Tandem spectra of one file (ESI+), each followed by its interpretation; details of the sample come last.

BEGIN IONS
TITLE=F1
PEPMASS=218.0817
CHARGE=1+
218.082 100 C12H12NO3+ precursor
174.091 47 C11H12NO+
130.066 30 C9H8N+
144.080 17 C10H10N+
118.922 13
148.064 13
175.097 12
117.056 11
106.067 11
173.084 11
132.045 10 C8H6NO+
104.050 10 C7H6N+
158.060 10 C10H8NO+
147.103 7
END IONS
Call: Best ion formula, uncertain: C12H12NO3+. (p = 0.87). Elutes at 1.3 min. Collision energy 15.

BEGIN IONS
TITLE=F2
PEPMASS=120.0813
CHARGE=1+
103.055 100 C8H7+
101.949 17
120.081 9 C8H10N+ precursor
104.058 7
END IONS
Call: Ion formula C8H10N+; adduct and structure open. (p = 1.00). Elutes at 1.3 min. Collision energy 15.

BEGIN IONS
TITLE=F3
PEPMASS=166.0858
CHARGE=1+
120.081 100 C8H10N+
103.055 52 C8H7+
148.040 9
110.037 9
121.084 9
119.075 9
107.072 8
107.049 8 C7H7O+
100.076 7 C5H10NO+
118.065 7 C8H8N+
122.059 6 C7H8NO+
150.031 6
124.051 5
123.067 5
END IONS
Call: Ion formula C9H12NO2+; adduct and structure open. (p = 1.00). Elutes at 1.4 min. Collision energy 15.

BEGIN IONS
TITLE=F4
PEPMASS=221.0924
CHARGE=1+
130.065 100 C9H8N+
132.045 66 C8H6NO+
158.061 46 C10H8NO+
104.050 24 C7H6N+
157.076 22 C10H9N2+
133.051 17
159.061 12
131.070 11
175.089 10
103.054 10 C8H7+
180.961 10
115.053 10
133.056 7
156.073 6
END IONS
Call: C11H13N2O3+; most likely C11H12N2O3 as [M+H]+. No structure assigned. Class: Indoles and derivatives. (p = 0.94). Elutes at 1.5 min. Collision energy 15.
Possible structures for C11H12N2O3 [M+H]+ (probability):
  Oxindolylalanine, NC(CC1C(=O)Nc2ccccc21)C(=O)O, p=0.39
  2-amino-3-(3-hydroxyindol-3-yl)propanoic acid, NC(CC1(O)C=Nc2ccccc21)C(=O)O, p=0.05
  2-(3-amino-2-oxo-3,4-dihydro-1H-quinolin-4-yl)acetic acid, NC1C(=O)Nc2ccccc2C1CC(=O)O, p=0.04
  NC1CC2(O)C(O)c3ccccc3N2C1=O (in silico), p=0.03
  not listed, p=0.49

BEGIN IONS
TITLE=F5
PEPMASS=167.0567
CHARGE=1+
124.051 100 C5H6N3O+
110.037 29
150.031 23 C6H4N3O2+
167.057 21 C6H7N4O2+ precursor
149.048 11
125.053 8
122.034 7 C5H4N3O+
124.113 4
152.009 4
156.066 4
151.030 4
148.041 3
150.092 3
123.058 3
END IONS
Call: C6H7N4O2+; most likely C6H6N4O2 as [M+H]+. No structure assigned. Class: Imidazopyrimidines. (p = 0.95). Elutes at 1.6 min. Collision energy 15.
Possible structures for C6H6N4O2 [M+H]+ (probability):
  7-methylxanthine, Cn1cnc2nc(O)nc(O)c21, p=0.47
  3-Methylxanthine, Cn1c(=O)[nH]c(=O)c2[nH]cnc21, p=0.07
  9-Methylxanthine, Cn1cnc2c(=O)[nH]c(=O)[nH]c21, p=0.04
  not listed, p=0.42

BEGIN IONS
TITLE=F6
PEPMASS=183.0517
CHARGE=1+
155.057 100 C5H7N4O2+
183.050 74 C6H7N4O3+ precursor
126.030 51 C4H4N3O2+
148.040 19
152.008 14
156.061 11
137.072 10
172.914 9
124.012 7
125.023 6
137.047 5 C5H5N4O+
128.047 5
127.061 5 C4H7N4O+
109.002 4
END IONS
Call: C6H7N4O3+; most likely C6H6N4O3 as [M+H]+. No structure assigned. Class: Imidazopyrimidines. (p = 0.95). Elutes at 1.6 min. Collision energy 15.
Possible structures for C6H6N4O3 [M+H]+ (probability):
  1-methyluric acid, Cn1c(=O)[nH]c2[nH]c(=O)[nH]c2c1=O, p=0.35
  3-methyl-4,9-dihydropurine-2,6,8-trione, CN1C(=O)NC(=O)C2=NC(=O)NC21, p=0.28
  CN1C(=O)NC(=N)C(=NC=O)C1=O, p=0.17
  2-methoxy-7,9-dihydro-1H-purine-6,8-dione, COc1nc2[nH]c(=O)[nH]c2c(=O)[nH]1, p=0.08
  not listed, p=0.12

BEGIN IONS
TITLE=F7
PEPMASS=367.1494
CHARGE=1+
156.081 100 C11H10N+
170.061 85 C11H8NO+
144.081 82 C10H10N+
184.076 69 C12H10NO+
168.081 50 C12H10N+
182.060 49 C12H8NO+
230.081 41 C13H12NO3+
154.065 40
129.070 39 C10H9+
130.065 36 C9H8N+
212.071 27
202.086 26 C12H12NO2+
229.097 26 C13H13N2O2+
132.081 25 C9H10N+
END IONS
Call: [M+H]+ of C17H22N2O7. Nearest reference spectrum 1-beta-D-Glucopyranosyl-L-tryptophan, NC(Cc1cn(C2OC(CO)C(O)C(O)C2O)c2ccccc12)C(=O)O; the fit is partial, so an isomer is as likely. Elutes at 1.7 min. Collision energy 15.

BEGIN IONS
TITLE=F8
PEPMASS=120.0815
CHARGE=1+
103.055 100 C8H7+
120.082 44 C8H10N+ precursor
104.057 20
102.045 10
118.066 9
112.051 6
105.060 3
END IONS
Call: Ion formula C8H10N+; adduct and structure open. (p = 1.00). Elutes at 1.8 min. Collision energy 15.

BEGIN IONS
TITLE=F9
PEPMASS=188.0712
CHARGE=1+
144.045 100 C9H6NO+
116.050 58 C8H6N+
162.055 25 C9H8NO2+
118.066 19 C8H8N+
145.048 8
143.074 8
115.055 6
144.081 4 C10H10N+
117.056 3
146.060 3 C9H8NO+
142.066 3
119.069 3
117.052 3
170.059 3
END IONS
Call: Level 3: related to the [M+H]+ ion of Methyl indole-3-carboxylate, COC(=O)c1c[nH]c2ccccc12, with +C (+12.0000 Da). Formula C11H9NO2, [M+H]+. Treat the relationship as a lead only. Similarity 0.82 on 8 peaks. Elutes at 2.0 min. Collision energy 15.

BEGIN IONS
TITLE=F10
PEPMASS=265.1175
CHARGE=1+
130.050 100 C5H8NO3+ (*C(CCC(N)=O)C(=O)O)
136.076 12 C8H10NO+ (*NC(=O)Cc1ccccc1)
129.066 6 C5H9N2O2+
131.054 5
147.077 3
END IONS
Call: C13H16N2O4, seen as [M+H]+; assigned to Phenylacetylglutamine, NC(=O)CCC(NC(=O)Cc1ccccc1)C(=O)O. Class: Carboxylic acids and derivatives. (p = 0.94). Elutes at 2.3 min. Collision energy 15.
Possible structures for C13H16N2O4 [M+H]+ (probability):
  Phenylacetylglutamine, NC(=O)CCC(NC(=O)Cc1ccccc1)C(=O)O, p=0.94
  not listed, p=0.06

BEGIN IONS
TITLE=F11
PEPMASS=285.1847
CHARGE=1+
183.117 100 C14H15+
239.179 98 C18H23+
155.085 74 C12H11+
145.102 65 C11H13+
131.086 59 C10H11+
285.184 57 C19H25O2+ precursor
169.101 55 C13H13+
197.132 50 C15H17+
143.086 48 C11H11+
157.101 46 C12H13+
142.077 41
159.118 37 C12H15+
141.071 36 C11H9+
105.071 34 C8H9+
END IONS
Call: Ion formula C19H25O2+; adduct and structure open. (p = 1.00). Elutes at 2.9 min. Collision energy 15.

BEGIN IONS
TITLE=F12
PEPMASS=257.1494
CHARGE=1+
130.050 100 C5H8NO3+
111.081 9 C7H11O+
147.077 8 C5H11N2O3+
129.066 7 C5H9N2O2+
131.054 5
128.106 4
101.072 3
166.124 3
102.057 2
194.120 2
END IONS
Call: C12H21N2O4+; most likely C12H20N2O4 as [M+H]+. No structure assigned. (p = 0.94). Elutes at 2.9 min. Collision energy 15.
Possible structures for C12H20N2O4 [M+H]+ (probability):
  C=CCCCCC(=O)NC(CCC(N)=O)C(=O)O (in silico), p=0.08
  N(2)-[(2E)-3-methylhex-2-enoyl]-glutamine, CCCC(C)=CC(=O)NC(CCC(N)=O)C(=O)O, p=0.03
  not listed, p=0.89

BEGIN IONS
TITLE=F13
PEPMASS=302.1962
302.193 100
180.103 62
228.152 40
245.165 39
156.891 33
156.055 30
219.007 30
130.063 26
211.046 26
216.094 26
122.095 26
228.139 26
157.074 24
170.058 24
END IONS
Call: Not annotated. Elutes at 3.6 min. Collision energy 15.

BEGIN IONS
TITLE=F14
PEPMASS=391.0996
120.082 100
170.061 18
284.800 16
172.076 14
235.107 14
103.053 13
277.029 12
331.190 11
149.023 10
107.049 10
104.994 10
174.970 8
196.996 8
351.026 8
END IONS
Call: Unassigned. Elutes at 3.6 min. Collision energy 15.

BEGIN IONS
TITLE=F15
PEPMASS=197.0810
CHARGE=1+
154.063 100
111.044 49 C6H7O2+
139.039 38 C7H7O3+
123.080 33 C8H11O+
151.076 31 C9H11O2+
164.046 27
181.051 19 C9H9O4+
107.050 19 C7H7O+
136.051 18
137.060 17 C8H9O2+
123.044 14 C7H7O2+
167.075 13
182.056 12
170.089 11
END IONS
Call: Ion formula C10H13O4+; adduct and structure open. (p = 1.00). Elutes at 4.1 min. Collision energy 15.

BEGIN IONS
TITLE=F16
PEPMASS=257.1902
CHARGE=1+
141.071 100 C11H9+
145.100 50 C11H13+
117.071 48 C9H9+
199.148 48 C15H19+
119.085 46 C9H11+
131.087 45 C10H11+
128.063 45
142.078 36
159.117 35 C12H15+
239.181 33 C18H23+
257.190 32 C18H25O+ precursor
185.130 24
157.098 21
183.119 20
END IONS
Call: Best ion formula, uncertain: C18H25O+. (p = 0.84). Elutes at 4.3 min. Collision energy 15.

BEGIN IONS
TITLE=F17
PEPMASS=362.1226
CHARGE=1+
186.091 100 C12H12NO+
109.053 15
187.095 12
108.045 4
END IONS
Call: C18H20NO7+; most likely C18H19NO7 as [M+H]+. No structure assigned. Class: Organooxygen compounds. (p = 0.98). Elutes at 5.7 min. Collision energy 15.
Possible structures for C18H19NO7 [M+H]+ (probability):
  O=C(O)C1OC(Oc2ccc(Nc3ccccc3)cc2)C(O)C(O)C1O (in silico), p=0.19
  not listed, p=0.81

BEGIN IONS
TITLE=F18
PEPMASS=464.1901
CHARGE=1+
203.071 100 C12H11O3+
288.159 73 C17H22NO3+
137.060 19 C8H9O2+
289.162 11
464.191 9 C23H30NO9+ precursor
204.071 8
175.075 7 C11H11O2+
188.048 7
143.051 6
291.158 5 C17H23O4+
132.057 4
171.043 4 C11H7O2+
160.053 4
159.080 4
END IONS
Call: C23H30NO9+; most likely C23H29NO9 as [M+H]+. No structure assigned. Class: Organooxygen compounds. (p = 0.94). Elutes at 5.9 min. Collision energy 15.
Possible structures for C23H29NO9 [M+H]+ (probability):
  COc1cc(C=CC=CC(=O)N2CCCCC2)ccc1OC1OC(C(=O)O)C(O)C(O)C1O (in silico), p=0.21
  COc1ccc(C=CC=CC(=O)N2CCCCC2)cc1OC1OC(C(=O)O)C(O)C(O)C1O (in silico), p=0.03
  not listed, p=0.76

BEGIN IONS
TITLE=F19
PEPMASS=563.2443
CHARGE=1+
387.213 100 C21H32NaO5+
389.229 66
563.245 51 C27H40NaO11+ precursor
388.217 23
390.233 12
199.021 12 C6H8NaO6+
391.237 3
429.224 3
END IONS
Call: C27H40NaO11+; most likely C27H40O11 as [M+Na]+. No structure assigned. Class: Steroids and steroid derivatives. (p = 0.97). Elutes at 6.1 min. Collision energy 15.
Possible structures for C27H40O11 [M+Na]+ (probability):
  Tetrahydroaldosterone-3-glucuronide, CC12CCC(OC3OC(C(=O)O)C(O)C(O)C3O)CC1CCC1C2C2CC3(C(O)O2)C(C(=O)CO)CCC13, p=0.45
  CC12CCC(O)CC1CCC1C2C(=O)CC2(C)C1CCC2(O)C(=O)COC1OC(C(=O)O)C(O)C(O)C1O, p=0.10
  not listed, p=0.45

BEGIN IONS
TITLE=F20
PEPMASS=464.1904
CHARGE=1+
203.070 100 C12H11O3+
288.159 90 C17H22NO3+
289.165 22
204.073 16
137.061 14 C8H9O2+
175.076 10 C11H11O2+
143.050 7 C10H7O+
160.053 7
115.055 6 C9H7+
464.187 6 C23H30NO9+ precursor
171.046 5
188.048 4
147.082 3
161.059 3
END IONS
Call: C23H30NO9+; most likely C23H29NO9 as [M+H]+. No structure assigned. Class: Organooxygen compounds. (p = 0.95). Elutes at 6.2 min. Collision energy 15.
Possible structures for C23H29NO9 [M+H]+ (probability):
  COc1cc(C=CC=CC(=O)N2CCCCC2)ccc1OC1OC(C(=O)O)C(O)C(O)C1O (in silico), p=0.21
  COc1ccc(C=CC=CC(=O)N2CCCCC2)cc1OC1OC(C(=O)O)C(O)C(O)C1O (in silico), p=0.03
  not listed, p=0.76

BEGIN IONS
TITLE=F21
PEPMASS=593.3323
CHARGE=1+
345.180 100
470.264 86 C26H36N3O5+
471.267 20
346.184 16
344.171 14
166.087 7 C9H12NO2+
180.102 6 C10H14NO2+
285.159 6 C17H21N2O2+
343.166 5 C19H23N2O4+
593.331 5 C33H45N4O6+ precursor
124.076 3
178.086 2
327.172 2
152.071 2
END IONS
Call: C33H45N4O6+; most likely C33H44N4O6 as [M+H]+. No structure assigned. Class: Tetrapyrroles and derivatives. (p = 0.98). Elutes at 6.2 min. Collision energy 15.
Possible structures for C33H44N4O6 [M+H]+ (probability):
  Urobilinogen, CCC1=C(C)C(Cc2[nH]c(Cc3[nH]c(CC4NC(=O)C(C)=C4CC)c(C)c3CCC(=O)O)c(CCC(=O)O)c2C)NC1=O, p=0.49
  CCC1=C(C)C(Cc2[nH]c(Cc3[nH]c(CC4NC(=O)C(CC)=C4C)c(C)c3CCC(=O)O)c(CCC(=O)O)c2C)NC1=O, p=0.03
  CCC=C(C)C(Cc1[nH]c(C=C2N=C(CC3NC(=O)C(C)=C3CC)C(C)=C2CCC(=O)O)c(CCC(=O)O)c1C)NC=O, p=0.03
  not listed, p=0.45

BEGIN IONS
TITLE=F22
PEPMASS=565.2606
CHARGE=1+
565.261 100 C27H42NaO11+ precursor
389.230 84 C21H34NaO5+
390.234 17
391.238 4
END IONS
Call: C27H42NaO11+; most likely C27H42O11 as [M+Na]+. No structure assigned. Class: Steroids and steroid derivatives. (p = 0.99). Elutes at 6.3 min. Collision energy 15.
Possible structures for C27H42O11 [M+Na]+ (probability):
  Cortolone-3-glucuronide, CC12CC(OC3OC(C(=O)O)C(O)C(O)C3O)CCC1CCC1C2C(=O)CC2(C)C1CCC2(O)C(O)CO, p=0.21
  CC12CCC(O)CC1CCC1C2C(O)CC2(C)C1CCC2(O)C(=O)COC1OC(C(=O)O)C(O)C(O)C1O, p=0.11
  CC12CCC(OC3OC(C(=O)O)C(O)C(O)C3O)CC1CCC1C2C(O)CC2(C)C1CCC2(O)C(=O)CO, p=0.08
  CC12CC(=O)C(OC3OC(C(=O)O)C(O)C(O)C3O)CC1CCC1C2C(O)CC2(C)C1CCC2(O)CCO, p=0.05
  not listed, p=0.55

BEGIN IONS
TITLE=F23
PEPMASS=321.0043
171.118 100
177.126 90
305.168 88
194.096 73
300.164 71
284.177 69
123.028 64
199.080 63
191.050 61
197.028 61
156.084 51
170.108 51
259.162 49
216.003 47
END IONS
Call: No annotation. Elutes at 6.9 min. Collision energy 15.

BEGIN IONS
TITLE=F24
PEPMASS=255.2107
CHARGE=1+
255.211 100 C19H27+ precursor
199.148 54 C15H19+
143.086 49 C11H11+
105.071 49 C8H9+
173.132 47 C13H17+
159.117 46 C12H15+
129.070 36 C10H9+
185.130 35
145.102 34 C11H13+
131.086 33 C10H11+
117.071 26 C9H9+
157.104 22
147.117 19 C11H15+
128.060 19
END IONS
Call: Ion formula C19H27+; adduct and structure open. (p = 0.97). Elutes at 7.0 min. Collision energy 15.

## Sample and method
MS platform: Waters SYNAPT G2-S
